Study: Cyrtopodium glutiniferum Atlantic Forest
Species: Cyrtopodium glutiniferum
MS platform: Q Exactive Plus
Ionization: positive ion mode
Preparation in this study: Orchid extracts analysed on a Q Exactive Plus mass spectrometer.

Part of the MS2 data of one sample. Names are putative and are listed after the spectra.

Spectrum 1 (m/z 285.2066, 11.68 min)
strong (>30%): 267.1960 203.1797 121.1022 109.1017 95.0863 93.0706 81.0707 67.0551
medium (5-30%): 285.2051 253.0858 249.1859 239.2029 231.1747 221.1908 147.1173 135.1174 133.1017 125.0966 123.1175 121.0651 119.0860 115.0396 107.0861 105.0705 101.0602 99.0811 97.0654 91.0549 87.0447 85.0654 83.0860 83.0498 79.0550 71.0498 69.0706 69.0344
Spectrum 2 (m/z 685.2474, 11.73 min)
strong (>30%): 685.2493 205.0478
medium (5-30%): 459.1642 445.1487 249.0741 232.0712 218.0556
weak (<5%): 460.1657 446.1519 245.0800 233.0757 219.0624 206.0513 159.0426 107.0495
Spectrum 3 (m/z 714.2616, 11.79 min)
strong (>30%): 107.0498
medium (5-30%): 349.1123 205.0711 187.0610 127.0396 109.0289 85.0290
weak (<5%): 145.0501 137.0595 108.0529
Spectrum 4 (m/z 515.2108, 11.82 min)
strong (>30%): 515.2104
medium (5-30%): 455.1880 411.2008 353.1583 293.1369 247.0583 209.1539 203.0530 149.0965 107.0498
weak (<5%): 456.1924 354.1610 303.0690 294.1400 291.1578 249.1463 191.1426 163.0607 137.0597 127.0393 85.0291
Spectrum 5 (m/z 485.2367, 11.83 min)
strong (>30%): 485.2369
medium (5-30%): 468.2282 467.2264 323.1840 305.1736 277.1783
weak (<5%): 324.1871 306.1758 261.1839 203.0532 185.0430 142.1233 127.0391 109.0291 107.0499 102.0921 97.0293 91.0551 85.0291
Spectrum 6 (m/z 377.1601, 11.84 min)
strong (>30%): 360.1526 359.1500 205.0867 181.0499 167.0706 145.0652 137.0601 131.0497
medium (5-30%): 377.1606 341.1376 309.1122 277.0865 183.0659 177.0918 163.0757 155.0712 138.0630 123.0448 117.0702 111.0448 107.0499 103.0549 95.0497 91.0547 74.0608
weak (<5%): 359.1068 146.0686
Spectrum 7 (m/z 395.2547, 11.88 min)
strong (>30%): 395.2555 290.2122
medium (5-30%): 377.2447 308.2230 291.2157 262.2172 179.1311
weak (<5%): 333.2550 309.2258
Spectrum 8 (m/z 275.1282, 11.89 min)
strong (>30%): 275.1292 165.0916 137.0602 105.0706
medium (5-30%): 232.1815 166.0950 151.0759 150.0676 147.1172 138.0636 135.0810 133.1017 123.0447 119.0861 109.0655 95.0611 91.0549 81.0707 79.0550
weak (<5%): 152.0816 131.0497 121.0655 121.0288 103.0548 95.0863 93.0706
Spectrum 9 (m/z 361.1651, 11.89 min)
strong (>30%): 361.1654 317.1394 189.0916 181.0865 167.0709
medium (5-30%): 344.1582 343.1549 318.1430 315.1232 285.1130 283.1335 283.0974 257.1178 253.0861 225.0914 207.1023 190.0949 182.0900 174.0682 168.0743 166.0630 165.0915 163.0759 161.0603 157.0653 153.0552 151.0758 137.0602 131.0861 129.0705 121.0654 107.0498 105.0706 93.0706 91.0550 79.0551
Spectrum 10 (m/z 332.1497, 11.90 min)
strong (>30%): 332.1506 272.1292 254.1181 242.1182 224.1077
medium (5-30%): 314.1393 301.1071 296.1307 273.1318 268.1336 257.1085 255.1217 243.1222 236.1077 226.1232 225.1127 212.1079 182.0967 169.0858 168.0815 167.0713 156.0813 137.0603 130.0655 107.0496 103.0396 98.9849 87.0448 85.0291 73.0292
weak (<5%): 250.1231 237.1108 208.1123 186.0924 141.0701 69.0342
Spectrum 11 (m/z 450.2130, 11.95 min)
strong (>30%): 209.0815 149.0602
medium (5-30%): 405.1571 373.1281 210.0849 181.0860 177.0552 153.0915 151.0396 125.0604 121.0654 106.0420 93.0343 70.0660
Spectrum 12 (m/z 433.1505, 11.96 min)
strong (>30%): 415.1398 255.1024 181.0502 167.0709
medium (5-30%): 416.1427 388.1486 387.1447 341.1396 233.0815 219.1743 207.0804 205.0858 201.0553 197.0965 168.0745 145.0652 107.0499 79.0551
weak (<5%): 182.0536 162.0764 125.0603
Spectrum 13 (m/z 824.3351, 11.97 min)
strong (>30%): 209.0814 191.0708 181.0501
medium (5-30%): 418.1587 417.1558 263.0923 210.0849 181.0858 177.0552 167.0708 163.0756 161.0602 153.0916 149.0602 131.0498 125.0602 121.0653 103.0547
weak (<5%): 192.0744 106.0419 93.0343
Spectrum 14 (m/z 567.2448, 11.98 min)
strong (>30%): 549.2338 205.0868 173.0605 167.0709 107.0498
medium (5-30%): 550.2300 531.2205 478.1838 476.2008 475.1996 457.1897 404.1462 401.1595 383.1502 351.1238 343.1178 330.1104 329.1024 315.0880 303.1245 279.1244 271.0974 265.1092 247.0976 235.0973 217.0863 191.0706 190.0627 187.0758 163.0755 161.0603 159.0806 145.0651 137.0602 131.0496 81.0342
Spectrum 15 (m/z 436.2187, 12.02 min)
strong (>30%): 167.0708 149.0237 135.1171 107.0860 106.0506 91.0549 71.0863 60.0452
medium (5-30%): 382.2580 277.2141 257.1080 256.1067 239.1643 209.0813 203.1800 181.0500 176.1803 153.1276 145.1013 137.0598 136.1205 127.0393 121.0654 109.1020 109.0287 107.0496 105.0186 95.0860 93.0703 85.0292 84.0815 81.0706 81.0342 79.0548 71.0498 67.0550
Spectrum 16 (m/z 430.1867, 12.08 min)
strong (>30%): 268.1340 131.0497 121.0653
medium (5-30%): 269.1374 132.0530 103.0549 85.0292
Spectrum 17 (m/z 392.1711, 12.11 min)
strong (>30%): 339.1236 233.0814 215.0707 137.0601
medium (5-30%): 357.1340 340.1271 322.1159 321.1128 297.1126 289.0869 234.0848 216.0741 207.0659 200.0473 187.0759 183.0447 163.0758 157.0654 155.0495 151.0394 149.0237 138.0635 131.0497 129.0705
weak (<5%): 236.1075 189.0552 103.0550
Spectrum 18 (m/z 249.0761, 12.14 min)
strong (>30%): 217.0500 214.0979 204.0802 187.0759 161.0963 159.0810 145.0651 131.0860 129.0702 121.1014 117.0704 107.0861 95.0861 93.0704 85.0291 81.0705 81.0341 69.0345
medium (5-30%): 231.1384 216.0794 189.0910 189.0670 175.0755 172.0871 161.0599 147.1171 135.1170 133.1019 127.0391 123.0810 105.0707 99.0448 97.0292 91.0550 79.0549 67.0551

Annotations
1 (285.2066): Fragment formulas: 109.1017 C8H13+, 95.0863 C7H11+, 81.0707 C6H9+, 67.0551 C5H7+. Level 3: related to the [M+H]+ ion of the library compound, O=C(O)CCCCCCCCCCC(=O)CCCCC(=O)O, with -CH2O (-30.0106 Da). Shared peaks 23, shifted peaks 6. So [M+H]+ of C16H28O4. The link is tentative.
2 (685.2474): Assigned ions: 459.1642 C22H28NaO9+, 445.1487 C21H26NaO9+, 249.0741 C11H14NaO5+, 205.0478 C9H10NaO4+. Ion C33H42NaO14+, likely [M+Na]+ of C33H42O14; structure open. (p = 0.98)
3 (714.2616): Main product ions: 205.0711 C8H13O6+, 187.0610 C8H11O5+, 127.0396 C6H7O3+, 107.0498 C7H7O+. Ion C32H44NO17+, likely [M+NH4]+ of C32H40O17; structure open. (p = 0.97)
4 (515.2108): Fragment formulas: 353.1583 C16H26NaO7+, 293.1369 C14H22NaO5+, 247.0583 C11H12NaO5+, 209.1539 C13H21O2+, 203.0530 C6H12NaO6+, 107.0498 C7H7O+. Ion C22H36NaO12+, likely [M+Na]+ of C22H36O12; structure open. (p = 0.99)
5 (485.2367): Ion C22H38NaO10+, likely [M+Na]+ of C22H38O10; structure open. (p = 0.95)
6 (377.1601): Ion formula C20H25O7+; adduct and structure open.
7 (395.2547): Ion C21H35N2O5+, likely [M+H]+ of C21H34N2O5; structure open. Class: Carboxylic acids and derivatives.
8 (275.1282): Peaks explained: 165.0916 C10H13O2+, 137.0602 C8H9O2+, 105.0706 C8H9+. Ion C16H19O4+, likely [M+H]+ of C16H18O4; structure open. (p = 0.99)
9 (361.1651): Ion formula C20H25O6+; adduct and structure open.
10 (332.1497): Ion C18H22NO5+, likely [M+H]+ of C18H21NO5; structure open.
11 (450.2130): Ion C23H32NO8+, likely [M+NH4]+ of C23H28O8; structure open.
12 (433.1505): Ion C22H25O9+, likely [M+H]+ of C22H24O9; structure open.
Ranked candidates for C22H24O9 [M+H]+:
COc1cc(C2OC(=O)C3C(c4cc(OC)c(O)c(OC)c4)OCC23)cc(OC)c1O (in silico), p=0.13
COc1cc(CC2C(=O)OCC2C(=O)c2cc(OC)c(O)c(OC)c2)cc(OC)c1O (in silico), p=0.07
none of these, p=0.80
13 (824.3351): Fragments: 209.0814 C11H13O4+, 191.0708 C11H11O3+. Ion C39H54NO18+, likely [M+NH4]+ of C39H50O18; structure open. (p = 0.96).
Ranked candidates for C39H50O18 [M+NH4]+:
COc1cc(C2OCC3C(c4cc(OC)c(OC(CO)C(O)c5cc(OC)c(OC6OC(CO)C(O)C(O)C6O)c(OC)c5)c(OC)c4)OCC23)cc(OC)c1O, p=0.09
COc1cc(C(O)C(CO)Oc2c(OC)cc(C3OCC4C(c5cc(OC)c(OC6OC(CO)C(O)C(O)C6O)c(OC)c5)OCC34)cc2OC)cc(OC)c1O, p=0.07
none of these, p=0.84
14 (567.2448): Ion C28H39O12+, likely [M+H]+ of C28H38O12; structure open. Class: Furanoid lignans.
Ranked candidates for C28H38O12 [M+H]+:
COc1cc(C2OCC3C(c4cc(OC)c(OC(CO)CO)c(OC)c4)OCC23)cc(OC)c1OC(CO)CO (in silico), p=0.12
none of these, p=0.88
15 (436.2187): Assigned ions: 167.0708 C9H11O3+, 149.0237 C8H5O3+, 135.1171 C10H15+, 107.0860 C8H11+, 91.0549 C7H7+, 71.0863 C5H11+. Ion formula C19H34NO10+; adduct and structure open. (p = 1.00)
16 (430.1867): Assigned ions: 268.1340 C17H18NO2+, 131.0497 C9H7O+, 121.0653 C8H9O+, 85.0292 C4H5O2+. Ion C23H28NO7+, likely [M+H]+ of C23H27NO7; structure open. Class: Organooxygen compounds. (p = 0.99).
Ranked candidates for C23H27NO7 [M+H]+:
O=C(C=Cc1ccccc1)NCCc1ccc(OC2OC(CO)C(O)C(O)C2O)cc1 (in silico), p=0.19
none of these, p=0.81
17 (392.1711): Ion C20H26NO7+, likely [M+NH4]+ of C20H22O7; structure open.
Ranked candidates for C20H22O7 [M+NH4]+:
Hydroxymatairesinol, COc1cc(CC2C(=O)OCC2C(O)c2ccc(O)c(OC)c2)ccc1O, p=0.12
COc1cc(CC2COC(=O)C2C(O)c2ccc(O)c(OC)c2)ccc1O, p=0.05
none of these, p=0.83
18 (249.0761): Assigned ions: 187.0759 C12H11O2+, 85.0291 C4H5O2+, 81.0705 C6H9+, 69.0345 C4H5O+. Ion formula C13H13O5+; adduct and structure open. (p = 0.96)
